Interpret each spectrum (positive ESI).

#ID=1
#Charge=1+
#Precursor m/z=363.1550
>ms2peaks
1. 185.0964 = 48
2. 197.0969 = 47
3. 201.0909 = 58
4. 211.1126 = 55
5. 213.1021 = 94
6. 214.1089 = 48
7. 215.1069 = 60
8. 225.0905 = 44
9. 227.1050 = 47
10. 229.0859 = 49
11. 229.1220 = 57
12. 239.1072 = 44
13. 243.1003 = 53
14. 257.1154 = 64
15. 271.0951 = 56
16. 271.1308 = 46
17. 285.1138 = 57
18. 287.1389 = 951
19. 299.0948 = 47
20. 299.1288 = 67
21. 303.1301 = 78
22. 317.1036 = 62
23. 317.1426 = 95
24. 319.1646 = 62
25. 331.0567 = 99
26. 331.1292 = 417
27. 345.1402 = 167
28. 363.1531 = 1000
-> Unassigned. Retention time: 239 s.

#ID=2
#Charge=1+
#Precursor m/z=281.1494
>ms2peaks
1. 56.0503 = 48 C3H6N+
2. 58.0659 = 53 C3H8N+
3. 74.0606 = 419 C3H8NO+
4. 84.0449 = 65 C4H6NO+ (C10H15NO3 lost)
5. 117.0548 = 21
6. 120.0810 = 602 C8H10N+ (C6H11NO4 lost)
7. 121.0650 = 25
8. 147.0806 = 21
9. 147.1170 = 22
10. 163.0753 = 48 C10H11O2+ (C4H10N2O2 lost)
11. 175.0749 = 22
12. 176.1072 = 21
13. 180.1019 = 1000 C10H14NO2+ (C4H7NO2 lost)
14. 203.1203 = 23
15. 221.0776 = 26
16. 221.1288 = 142 C12H17N2O2+ (C2H4O2 lost)
17. 235.0934 = 26
18. 249.1241 = 43 C13H17N2O3+ (CH4O lost)
19. 263.1395 = 55 C14H19N2O3+ (H2O lost)
20. 264.1240 = 21
21. 281.1493 = 252 C14H21N2O4+ precursor
-> Ion C14H21N2O4+, likely [M+H]+ of C14H20N2O4; structure open. Likely class: Carboxylic acids and derivatives. (p = 0.97). Retention time: 242 s.
Candidates for C14H20N2O4 [M+H]+, with the chance of each: COC(=O)C(Cc1ccccc1)NC(=O)C(N)C(C)O (in silico), p=21%; something else, p=79%

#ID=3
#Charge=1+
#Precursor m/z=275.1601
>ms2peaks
1. 60.0451 = 105 C2H6NO+
2. 86.0969 = 960 C5H12N+ (C7H11NO5 lost)
3. 102.0553 = 732 C4H8NO2+ (C8H15NO3 lost)
4. 141.1022 = 199 C7H13N2O+ (C5H10O4 lost)
5. 143.0858 = 63 C11H11+ (CH12N2O5 lost)
6. 146.1176 = 1000 C7H16NO2+ (C5H7NO3 lost)
7. 157.1014 = 62
8. 159.0807 = 63 C11H11O+ (CH12N2O4 lost)
9. 166.0863 = 260 C9H12NO2+ (C3H11NO3 lost)
10. 169.1005 = 63
11. 170.1179 = 150 C9H16NO2+ (C3H7NO3 lost)
12. 173.0960 = 83
13. 175.0870 = 189 C10H11N2O+ (C2H12O4 lost)
14. 183.1140 = 97 C9H15N2O2+ (C3H8O3 lost)
15. 187.0750 = 75
16. 187.1116 = 91
17. 201.0181 = 76
18. 201.0911 = 102
19. 201.1237 = 206 C9H17N2O3+ (C3H6O2 lost)
20. 215.0707 = 64
21. 215.1062 = 102
22. 215.1389 = 766 C10H19N2O3+ (C2H4O2 lost)
23. 226.1071 = 186 C11H16NO4+ (CH7NO lost)
24. 229.0841 = 82
25. 229.1200 = 129
26. 243.1116 = 85
27. 243.1345 = 110 C11H19N2O4+ (CH4O lost)
28. 257.1262 = 118 C12H19NO5+•
-> Ion C12H23N2O5+, likely [M+H]+ of C12H22N2O5; structure open. Likely class: Carboxylic acids and derivatives. (p = 0.99). Retention time: 243 s.

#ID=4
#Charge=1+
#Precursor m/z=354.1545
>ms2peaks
1. 86.0969 = 98 C5H12N+
2. 216.1028 = 112 C13H14NO2+ (C4H10O5 lost)
3. 220.0973 = 97 C12H14NO3+ (C5H10O4 lost)
4. 232.0972 = 112 C13H14NO3+ (C4H10O4 lost)
5. 234.0773 = 97 C12H12NO4+ (C5H12O3 lost)
6. 234.1131 = 110 C13H16NO3+ (C4H8O4 lost)
7. 248.0916 = 154 C13H14NO4+ (C4H10O3 lost)
8. 258.1137 = 119 C15H16NO3+ (C2H8O4 lost)
9. 262.1094 = 176
10. 276.0868 = 197 C14H14NO5+ (C3H10O2 lost)
11. 276.1227 = 272
12. 280.1194 = 115 C14H18NO5+ (C3H6O2 lost)
13. 290.1037 = 197 C15H16NO5+ (C2H8O2 lost)
14. 290.1399 = 161 C16H20NO4+ (CH2O2 + H2O lost)
15. 294.1020 = 141
16. 294.1346 = 165 C15H20NO5+ (C2H4O2 lost)
17. 304.0816 = 107
18. 304.1182 = 224 C16H18NO5+ (CH6O2 lost)
19. 308.1144 = 195 C15H18NO6+ (C2H6O lost)
20. 308.1496 = 105 C16H22NO5+ (CH2O2 lost)
21. 318.1356 = 156
22. 319.1181 = 164 C17H19O6+ (H2O + NH3 lost)
23. 322.0923 = 196
24. 322.1298 = 300 C16H20NO6+ (CH4O lost)
25. 336.1082 = 373
26. 336.1456 = 492 C17H22NO6+ (H2O lost)
27. 337.1292 = 164 C17H21O7+ (NH3 lost)
28. 354.1555 = 1000 C17H24NO7+ precursor
-> Ion formula C17H24NO7+; adduct and structure open. (p = 0.99). Retention time: 244 s.

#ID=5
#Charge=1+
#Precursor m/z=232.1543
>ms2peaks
1. 69.0705 = 188 C5H9+ (C6H13NO4 lost)
2. 87.0445 = 77 C4H7O2+ (C7H15NO2 lost)
3. 96.0812 = 74 C6H10N+ (C5H12O4 lost)
4. 97.0652 = 82 C6H9O+ (C5H13NO3 lost)
5. 114.0916 = 1000 C6H12NO+ (C5H10O3 lost)
6. 129.0911 = 213 C7H13O2+ (C4H9NO2 lost)
7. 146.1176 = 540 C7H16NO2+ (C4H6O2 lost)
8. 200.1281 = 120 C10H18NO3+ (CH4O lost)
9. 214.1437 = 267 C11H20NO3+ (H2O lost)
10. 232.1531 = 184 C11H22NO4+ precursor
-> Ion formula C11H22NO4+; adduct and structure open. Likely class: Fatty Acyls. (p = 1.00). Retention time: 245 s.

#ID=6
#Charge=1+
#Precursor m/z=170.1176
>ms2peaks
1. 55.0186 = 56 C3H3O+ (C6H13NO lost)
2. 55.0549 = 293 C4H7+ (C5H9NO2 lost)
3. 57.0706 = 98 C4H9+ (C5H7NO2 lost)
4. 58.0658 = 38
5. 67.0548 = 238 C5H7+ (C4H9NO2 lost)
6. 69.0341 = 97 C4H5O+ (C5H11NO lost)
7. 69.0704 = 57 C5H9+ (C4H7NO2 lost)
8. 79.0547 = 354 C6H7+ (C3H9NO2 lost)
9. 81.0703 = 132 C6H9+ (C3H7NO2 lost)
10. 83.0496 = 35
11. 83.0860 = 671 C6H11+ (C3H5NO2 lost)
12. 86.0604 = 129 C4H8NO+ (C5H8O lost)
13. 93.0702 = 188 C7H9+ (C2H7NO2 lost)
14. 97.1015 = 1000 C7H13+ (C2H3NO2 lost)
15. 100.0760 = 71 C5H10NO+ (C4H6O lost)
16. 100.1123 = 123 C6H14N+ (C3H2O2 lost)
17. 107.0857 = 839 C8H11+ (CH5NO2 lost)
18. 109.1013 = 106 C8H13+ (CH3NO2 lost)
19. 111.0806 = 47 C7H11O+ (C2H5NO lost)
20. 117.0701 = 48 C9H9+ (2 H2O + NH3 lost)
21. 124.1122 = 464 C8H14N+ (CH2O2 lost)
22. 125.0961 = 888 C8H13O+ (CH3NO lost)
23. 135.0804 = 382 C9H11O+ (H2O + NH3 lost)
24. 142.1226 = 292 C8H16NO+ (CO lost)
25. 152.0163 = 45
26. 152.1067 = 57 C9H14NO+ (H2O lost)
27. 153.0909 = 154 C9H13O2+ (NH3 lost)
28. 170.1173 = 574 C9H16NO2+ precursor
-> Ion formula C9H16NO2+; adduct and structure open. (p = 1.00) Co-elutes with scan 3, which gives this ion as a fragment: possibly formed in the source. Retention time: 246 s.

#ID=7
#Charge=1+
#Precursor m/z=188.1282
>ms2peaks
1. 55.0556 = 48
2. 67.0549 = 57 C5H7+ (C4H11NO3 lost)
3. 69.0341 = 28
4. 79.0548 = 55 C6H7+ (C3H11NO3 lost)
5. 81.0704 = 32
6. 83.0860 = 152 C6H11+ (C3H7NO3 lost)
7. 84.0449 = 29
8. 86.0605 = 30
9. 93.0703 = 52 C7H9+ (C2H9NO3 lost)
10. 97.1016 = 293 C7H13+ (C2H5NO3 lost)
11. 100.0761 = 21
12. 100.1125 = 24
13. 107.0858 = 309 C8H11+ (CH7NO3 lost)
14. 109.1013 = 33
15. 114.0915 = 21
16. 124.1123 = 140 C8H14N+ (CH2O2 + H2O lost)
17. 125.0962 = 402 C8H13O+ (CH5NO2 lost)
18. 128.0708 = 23
19. 135.0805 = 268 C9H11O+ (2 H2O + NH3 lost)
20. 142.1227 = 247 C8H16NO+ (CH2O2 lost)
21. 152.1068 = 39
22. 153.0910 = 205 C9H13O2+ (H2O + NH3 lost)
23. 160.0749 = 49
24. 170.1176 = 1000 C9H16NO2+ (H2O lost)
25. 171.1015 = 42 C9H15O3+ (NH3 lost)
-> Ion C9H18NO3+, likely [M+H]+ of C9H17NO3; structure open. (p = 0.98). Retention time: 247 s.
Candidates for C9H17NO3 [M+H]+, with the chance of each: 9-amino-9-oxononanoic acid, NC(=O)CCCCCCCC(=O)O, p=32%; 8-amino-7-oxononanoic acid, CC(N)C(=O)CCCCCC(=O)O, p=7%; 8-amino-2-methyl-8-oxooctanoic acid, CC(CCCCCC(N)=O)C(=O)O, p=5%; something else, p=56%

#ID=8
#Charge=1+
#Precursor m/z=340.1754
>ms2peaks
1. 80.0501 = 148 C5H6N+
2. 87.0446 = 45 C4H7O2+
3. 88.0398 = 1000 C3H6NO2+
4. 89.0602 = 55 C4H9O2+
5. 95.0860 = 141 C7H11+
6. 103.0394 = 99 C4H7O3+
7. 133.0859 = 35
8. 133.1011 = 36
9. 140.0708 = 107 C7H10NO2+
10. 141.0910 = 64 C8H13O2+ (C9H13NO4 lost)
11. 175.1117 = 216 C12H15O+ (C5H11NO5 lost)
12. 179.1067 = 82 C11H15O2+ (C6H11NO4 lost)
13. 200.0917 = 71 C9H14NO4+ (C8H12O2 lost)
14. 202.1226 = 137 C13H16NO+ (C4H10O5 lost)
15. 203.1067 = 339 C13H15O2+ (C4H11NO4 lost)
16. 207.1386 = 70 C13H19O2+ (C4H7NO4 lost)
17. 220.1329 = 72 C13H18NO2+ (C4H8O4 lost)
18. 230.1171 = 61
19. 235.1334 = 78 C14H19O3+ (C3H7NO3 lost)
20. 248.1286 = 51 C14H18NO3+ (C3H8O3 lost)
21. 262.1083 = 52 C14H16NO4+ (C3H10O2 lost)
22. 262.1442 = 68 C15H20NO3+ (C2H6O3 lost)
23. 280.1543 = 193 C15H22NO4+ (C2H4O2 lost)
24. 294.1349 = 37
25. 308.1143 = 46
26. 322.1296 = 80
27. 322.1654 = 77 C17H24NO5+ (H2O lost)
28. 340.1763 = 774 C17H26NO6+ precursor
-> Ion C17H26NO6+, likely [M+H]+ of C17H25NO6; structure open. (p = 0.86). Retention time: 248 s.

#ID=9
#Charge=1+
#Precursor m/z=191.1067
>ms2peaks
1. 69.0342 = 72 C4H5O+ (C8H10O lost)
2. 79.0548 = 40 C6H7+ (C6H8O2 lost)
3. 85.0653 = 68 C5H9O+ (C7H6O lost)
4. 91.0546 = 40
5. 93.0703 = 69 C7H9+ (C5H6O2 lost)
6. 95.0496 = 27
7. 105.0702 = 59 C8H9+ (C4H6O2 lost)
8. 107.0494 = 78 C7H7O+ (C5H8O lost)
9. 107.0858 = 52 C8H11+ (C4H4O2 lost)
10. 117.0701 = 60 C9H9+ (C3H6O2 lost)
11. 119.0857 = 53 C9H11+ (C3H4O2 lost)
12. 121.0650 = 74 C8H9O+ (C4H6O lost)
13. 121.1014 = 282 C9H13+ (C3H2O2 lost)
14. 131.0494 = 25
15. 131.0857 = 193 C10H11+ (C2H4O2 lost)
16. 135.0806 = 126 C9H11O+ (C3H4O lost)
17. 135.1168 = 30
18. 145.0650 = 53 C10H9O+ (C2H6O lost)
19. 145.1012 = 193 C11H13+ (CH2O2 lost)
20. 147.0806 = 44 C10H11O+ (C2H4O lost)
21. 148.0880 = 23
22. 149.0605 = 34
23. 149.0962 = 1000 C10H13O+ (C2H2O lost)
24. 163.0753 = 80 C10H11O2+ (C2H4 lost)
25. 163.1118 = 109 C11H15O+ (CO lost)
26. 173.0595 = 32
27. 173.0961 = 130 C12H13O+ (H2O lost)
28. 191.1060 = 450 C12H15O2+ precursor
-> Ion formula C12H15O2+; adduct and structure open. (p = 1.00). Retention time: 252 s.

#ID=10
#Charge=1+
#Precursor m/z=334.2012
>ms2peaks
1. 70.0658 = 11 C4H8N+
2. 86.0969 = 15 C5H12N+
3. 124.0761 = 10 C7H10NO+
4. 124.1124 = 23 C8H14N+
5. 176.1430 = 15 C12H18N+ (C7H10O4 lost)
6. 215.1277 = 101 C11H19O4+ (C8H9N lost)
7. 228.1046 = 13
8. 235.1081 = 10
9. 242.1209 = 12
10. 246.1150 = 13
11. 256.0977 = 13
12. 260.0952 = 12
13. 260.1317 = 11
14. 270.1155 = 10
15. 274.1111 = 22
16. 288.0897 = 11
17. 288.1271 = 29
18. 288.1601 = 11 C17H22NO3+ (C2H6O lost)
19. 290.2116 = 10 C18H28NO2+ (CO2 lost)
20. 302.1031 = 18
21. 302.1421 = 13
22. 302.1758 = 11 C18H24NO3+ (CH4O lost)
23. 306.1350 = 19
24. 316.0823 = 10
25. 316.1212 = 42
26. 316.1569 = 26
27. 316.1910 = 137 C19H26NO3+ (H2O lost)
28. 334.2013 = 1000 C19H28NO4+ precursor
-> Ion formula C19H28NO4+; adduct and structure open. (p = 0.98). Retention time: 253 s.

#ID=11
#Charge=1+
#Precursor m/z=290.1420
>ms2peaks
1. 81.0703 = 22
2. 99.0444 = 1000 C5H7O2+ (C8H17NO2S lost)
3. 101.0601 = 191 C5H9O2+ (C8H15NO2S lost)
4. 109.0651 = 137 C7H9O+ (C6H15NO3S lost)
5. 111.0443 = 113 C6H7O2+ (C7H17NO2S lost)
6. 121.1014 = 62 C9H13+ (C4H11NO4S lost)
7. 123.0807 = 57 C8H11O+ (C5H13NO3S lost)
8. 123.1171 = 44 C9H15+ (C4H9NO4S lost)
9. 127.0755 = 242 C7H11O2+ (C6H13NO2S lost)
10. 139.1118 = 145 C9H15O+ (C4H9NO3S lost)
11. 157.1223 = 52 C9H17O2+ (C4H7NO2S lost)
12. 167.1067 = 143 C10H15O2+ (C3H9NO2S lost)
13. 169.0860 = 884 C9H13O3+ (C4H11NOS lost)
14. 173.0959 = 22
15. 181.1224 = 26
16. 185.1172 = 104 C10H17O3+ (C3H7NOS lost)
17. 191.1065 = 22
18. 209.1177 = 33
19. 227.1278 = 259 C12H19O4+ (CH5NS lost)
20. 231.0685 = 42 C10H15O4S+ (C3H9N lost)
21. 237.1113 = 31
22. 244.1079 = 24
23. 255.1224 = 57
24. 258.1322 = 73
25. 272.0554 = 66
26. 272.1284 = 22
27. 273.1330 = 115
28. 290.1423 = 298 C13H24NO4S+ precursor
-> Tentative composition C13H24NO4S+. (p = 0.60). Retention time: 253 s.

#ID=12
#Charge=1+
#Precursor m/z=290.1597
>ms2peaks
1. 97.1016 = 25
2. 99.0444 = 550 C5H7O2+ (C8H17NO4 lost)
3. 101.0600 = 222 C5H9O2+ (C8H15NO4 lost)
4. 109.0651 = 159 C7H9O+ (C6H15NO5 lost)
5. 111.0444 = 141 C6H7O2+ (C7H17NO4 lost)
6. 121.1013 = 91 C9H13+ (C4H11NO6 lost)
7. 123.0805 = 64 C8H11O+ (C5H13NO5 lost)
8. 123.1177 = 36
9. 127.0755 = 318 C7H11O2+ (C6H13NO4 lost)
10. 139.1118 = 171 C9H15O+ (C4H9NO5 lost)
11. 157.1224 = 61 C9H17O2+ (C4H7NO4 lost)
12. 167.1066 = 167 C10H15O2+ (C3H9NO4 lost)
13. 169.0860 = 1000 C9H13O3+ (C4H11NO3 lost)
14. 173.0959 = 37
15. 181.1217 = 30
16. 185.1173 = 140 C10H17O3+ (C3H7NO3 lost)
17. 191.1067 = 31
18. 209.1172 = 35
19. 227.1277 = 300 C12H19O4+ (CH5NO2 lost)
20. 230.0800 = 31
21. 231.0686 = 25
22. 237.1116 = 54
23. 244.1084 = 30
24. 255.1223 = 64
25. 262.1079 = 24
26. 272.0559 = 46
27. 272.0927 = 28
28. 273.1332 = 136 C13H21O6+ (NH3 lost)
-> Ion C13H24NO6+, likely [M+NH4]+ of C13H20O6; structure open. (p = 0.92). Retention time: 254 s.

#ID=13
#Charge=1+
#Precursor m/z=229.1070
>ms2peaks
1. 55.0186 = 151 C3H3O+ (C8H14O4 lost)
2. 81.0704 = 42 C6H9+ (C5H8O5 lost)
3. 83.0497 = 33
4. 87.0446 = 61 C4H7O2+ (C7H10O3 lost)
5. 91.0547 = 39
6. 93.0703 = 82 C7H9+ (C4H8O5 lost)
7. 95.0495 = 50 C6H7O+ (C5H10O4 lost)
8. 99.0444 = 47 C5H7O2+ (C6H10O3 lost)
9. 109.0651 = 150 C7H9O+ (C4H8O4 lost)
10. 115.0392 = 272 C5H7O3+ (C6H10O2 lost)
11. 123.0805 = 42 C8H11O+ (C3H6O4 lost)
12. 137.0598 = 499 C8H9O2+ (C3H8O3 lost)
13. 151.0754 = 103 C9H11O2+ (C2H6O3 lost)
14. 155.0703 = 36
15. 155.0854 = 36
16. 157.1013 = 33
17. 165.0547 = 170 C9H9O3+ (C2H8O2 lost)
18. 165.0909 = 35
19. 169.0860 = 1000 C9H13O3+ (C2H4O2 lost)
20. 173.0962 = 40
21. 179.0701 = 37
22. 183.0798 = 36
23. 183.1013 = 34
24. 183.1169 = 68
25. 197.0818 = 77 C10H13O4+ (CH4O lost)
26. 201.0895 = 62
27. 201.1272 = 45
28. 229.1043 = 51
-> Ion C11H17O5+, likely [M+H]+ of C11H16O5; structure open. (p = 0.90). Retention time: 255 s.

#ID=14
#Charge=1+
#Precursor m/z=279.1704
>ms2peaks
1. 72.0814 = 1000 C4H10N+
2. 86.0970 = 41 C5H12N+ (C10H11NO3 lost)
3. 119.0859 = 24
4. 120.0810 = 624 C8H10N+ (C7H13NO3 lost)
5. 132.1021 = 24
6. 145.1011 = 25
7. 159.0804 = 29
8. 173.0965 = 36
9. 177.0901 = 23
10. 191.0698 = 25
11. 191.1059 = 26
12. 195.0653 = 28
13. 201.0905 = 26
14. 205.0845 = 26
15. 215.1060 = 26
16. 219.1025 = 35
17. 233.0783 = 23
18. 233.1142 = 38
19. 247.1105 = 21
20. 247.1436 = 28
21. 261.1187 = 28
22. 279.1709 = 239 C15H23N2O3+ precursor
-> Ion C15H23N2O3+, likely [M+H]+ of C15H22N2O3; structure open. Likely class: Carboxylic acids and derivatives. (p = 0.93). Retention time: 256 s.

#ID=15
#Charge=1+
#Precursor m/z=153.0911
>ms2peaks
1. 55.0186 = 64 C3H3O+ (C6H10O lost)
2. 57.0343 = 165 C3H5O+ (C6H8O lost)
3. 65.0393 = 88 C5H5+ (C4H8O2 lost)
4. 67.0549 = 58 C5H7+ (C4H6O2 lost)
5. 70.9424 = 47
6. 79.0548 = 305 C6H7+ (C3H6O2 lost)
7. 81.0704 = 83 C6H9+ (C3H4O2 lost)
8. 83.0496 = 64 C5H7O+ (C4H6O lost)
9. 91.0547 = 88 C7H7+ (C2H6O2 lost)
10. 93.0339 = 100 C6H5O+ (C3H8O lost)
11. 93.0703 = 866 C7H9+ (C2H4O2 lost)
12. 95.0495 = 216 C6H7O+ (C3H6O lost)
13. 97.0652 = 179 C6H9O+ (C3H4O lost)
14. 107.0495 = 82 C7H7O+ (C2H6O lost)
15. 107.0858 = 469 C8H11+ (CH2O2 lost)
16. 109.0651 = 80 C7H9O+ (C2H4O lost)
17. 111.0444 = 777 C6H7O2+ (C3H6 lost)
18. 111.0807 = 1000 C7H11O+ (C2H2O lost)
19. 111.9685 = 81
20. 119.0361 = 59
21. 125.0599 = 582 C7H9O2+ (C2H4 lost)
22. 125.0962 = 140 C8H13O+ (CO lost)
23. 129.9790 = 95
24. 130.0168 = 98
25. 135.0442 = 75
26. 135.0805 = 472 C9H11O+ (H2O lost)
27. 148.0272 = 62
28. 153.0909 = 656 C9H13O2+ precursor
-> Ion formula C9H13O2+; adduct and structure open. (p = 1.00). Retention time: 257 s.

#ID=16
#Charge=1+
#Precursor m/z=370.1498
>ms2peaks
1. 69.0341 = 134 C4H5O+
2. 124.0760 = 148 C7H10NO+
3. 177.0907 = 143 C11H13O2+ (C6H11NO6 lost)
4. 203.1063 = 142 C13H15O2+ (C4H9NO6 lost)
5. 232.0977 = 179 C13H14NO3+ (C4H10O5 lost)
6. 247.0965 = 150 C14H15O4+ (C3H9NO4 lost)
7. 260.0931 = 162 C14H14NO4+ (C3H10O4 lost)
8. 261.1113 = 136
9. 274.1078 = 191 C15H16NO4+ (C2H8O4 lost)
10. 275.0918 = 150 C15H15O5+ (C2H9NO3 lost)
11. 278.1032 = 175 C14H16NO5+ (C3H8O3 lost)
12. 292.0833 = 134 C14H14NO6+ (C3H10O2 lost)
13. 292.1191 = 252 C15H18NO5+ (C2H6O3 lost)
14. 306.1354 = 212 C16H20NO5+ (CH2O2 + H2O lost)
15. 307.1212 = 232
16. 310.1277 = 235
17. 317.1390 = 189
18. 320.1130 = 298 C16H18NO6+ (CH6O2 lost)
19. 324.1442 = 156 C16H22NO6+ (CH2O2 lost)
20. 334.1311 = 163
21. 335.1120 = 359
22. 335.1497 = 261
23. 338.1234 = 426 C16H20NO7+ (CH4O lost)
24. 352.1036 = 142
25. 352.1394 = 549 C17H22NO7+ (H2O lost)
26. 352.1771 = 178
27. 353.1233 = 293 C17H21O8+ (NH3 lost)
28. 370.1489 = 1000 C17H24NO8+ precursor
-> Ion formula C17H24NO8+; adduct and structure open. (p = 0.99). Retention time: 258 s.

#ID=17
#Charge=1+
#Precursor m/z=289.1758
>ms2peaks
1. 69.0705 = 45 C5H9+
2. 84.0449 = 278 C4H6NO+
3. 86.0969 = 1000 C5H12N+
4. 116.0709 = 37
5. 144.0656 = 139 C6H10NO3+ (C7H15NO2 lost)
6. 145.1011 = 21
7. 146.1176 = 743 C7H16NO2+ (C6H9NO3 lost)
8. 157.1018 = 21
9. 159.0802 = 21
10. 159.1169 = 23
11. 173.0963 = 22
12. 184.1335 = 31
13. 201.0905 = 43
14. 209.0646 = 21
15. 212.1281 = 93 C11H18NO3+ (C2H7NO2 lost)
16. 215.1053 = 36
17. 229.0867 = 24
18. 229.1204 = 28
19. 243.0997 = 37
20. 243.1376 = 34
21. 271.1022 = 35
22. 272.1493 = 112 C13H22NO5+ (NH3 lost)
-> Ion C13H25N2O5+, likely [M+H]+ of C13H24N2O5; structure open. Likely class: Carboxylic acids and derivatives. (p = 0.97). Retention time: 258 s.
Candidates for C13H24N2O5 [M+H]+, with the chance of each: COC(=O)C(N)CCC(=O)NC(CC(C)C)C(=O)OC (in silico), p=13%; something else, p=87%

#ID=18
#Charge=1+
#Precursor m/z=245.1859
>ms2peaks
1. 55.0550 = 53 C4H7+ (C8H18N2O3 lost)
2. 72.0814 = 1000 C4H10N+ (C8H15NO3 lost)
3. 86.0969 = 300 C5H12N+ (C7H13NO3 lost)
4. 146.1176 = 625 C7H16NO2+ (C5H9NO lost)
5. 185.0959 = 26
6. 185.1653 = 31
7. 199.1117 = 22
8. 245.1866 = 61 C12H25N2O3+ precursor
-> Ion C12H25N2O3+, likely [M+H]+ of C12H24N2O3; structure open. Likely class: Carboxylic acids and derivatives. (p = 1.00). Retention time: 259 s.
Candidates for C12H24N2O3 [M+H]+, with the chance of each: COC(=O)C(CC(C)C)NC(=O)C(N)C(C)C, p=19%; something else, p=81%

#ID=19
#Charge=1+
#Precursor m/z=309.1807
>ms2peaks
1. 86.0969 = 1000 C5H12N+
2. 136.0758 = 394 C8H10NO+ (C8H15NO3 lost)
3. 137.0599 = 129 C8H9O2+ (C8H16N2O2 lost)
4. 147.0802 = 108 C10H11O+ (C6H14N2O3 lost)
5. 157.1015 = 118 C12H13+ (C4H12N2O4 lost)
6. 159.0804 = 105 C11H11O+ (C5H14N2O3 lost)
7. 161.0959 = 118 C11H13O+ (C5H12N2O3 lost)
8. 175.0754 = 140 C11H11O2+ (C5H14N2O2 lost)
9. 175.1115 = 101 C12H15O+ (C4H10N2O3 lost)
10. 179.0702 = 436 C10H11O3+ (C6H14N2O lost)
11. 189.0909 = 167 C12H13O2+ (C4H12N2O2 lost)
12. 196.0970 = 846 C10H14NO3+ (C6H11NO lost)
13. 203.0698 = 161
14. 203.1058 = 179
15. 217.0833 = 129
16. 217.1200 = 100
17. 231.0984 = 128
18. 245.1158 = 153
19. 249.1175 = 103
20. 249.1230 = 109
21. 263.0876 = 112
22. 263.1259 = 152
23. 264.1230 = 101 C14H18NO4+ (C2H7N lost)
24. 277.1187 = 375
25. 291.0889 = 114
26. 291.1290 = 272
27. 292.1180 = 137
28. 309.1818 = 855 C16H25N2O4+ precursor
-> Ion C16H25N2O4+, likely [M+H]+ of C16H24N2O4; structure open. (p = 0.97). Retention time: 260 s.
Candidates for C16H24N2O4 [M+H]+, with the chance of each: COC(=O)C(Cc1ccc(O)cc1)NC(=O)C(N)CC(C)C, p=18%; something else, p=82%

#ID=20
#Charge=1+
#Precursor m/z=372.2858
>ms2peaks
1. 69.0704 = 44 C5H9+
2. 70.0657 = 59 C4H8N+
3. 86.0969 = 34 C5H12N+
4. 88.0399 = 46 C3H6NO2+
5. 89.0601 = 49
6. 96.0810 = 47 C6H10N+
7. 114.0916 = 340 C6H12NO+
8. 129.0912 = 63 C7H13O2+
9. 130.0865 = 52 C6H12NO2+
10. 146.1176 = 123 C7H16NO2+
11. 203.1069 = 35 C13H15O2+ (C6H23N3O2 lost)
12. 209.1649 = 45 C12H21N2O+ (C7H17NO3 lost)
13. 227.1754 = 87 C12H23N2O2+ (C7H15NO2 lost)
14. 242.1750 = 400 C13H24NO3+ (C6H14N2O lost)
15. 259.2017 = 261 C13H27N2O3+ (C6H11NO lost)
16. 291.1223 = 54
17. 294.0990 = 43
18. 309.0970 = 29
19. 309.1330 = 38
20. 319.1176 = 45
21. 322.0924 = 31
22. 337.1282 = 85
23. 340.1015 = 32
24. 354.1510 = 32
25. 354.2721 = 54
26. 355.1381 = 54
27. 355.2600 = 135 C19H35N2O4+ (NH3 lost)
28. 372.2860 = 1000 C19H38N3O4+ precursor
-> Ion C19H38N3O4+, likely [M+H]+ of C19H37N3O4; structure open. Likely class: Fatty Acyls. (p = 0.96). Retention time: 260 s.
Candidates for C19H37N3O4 [M+H]+, with the chance of each: COC(=O)CCCCCNC(=O)CCCCCNC(=O)CCCCCN (in silico), p=17%; something else, p=83%

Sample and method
Source given for the study: dissolved organic matter
Instrument: Q Exactive Plus
Preparation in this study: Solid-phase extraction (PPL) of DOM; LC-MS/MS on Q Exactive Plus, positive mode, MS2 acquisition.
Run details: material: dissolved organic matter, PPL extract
Project: NIOZ data for DOM interlaboratory study
Keywords: NIOZ DOM interlaboratory study data
Accession: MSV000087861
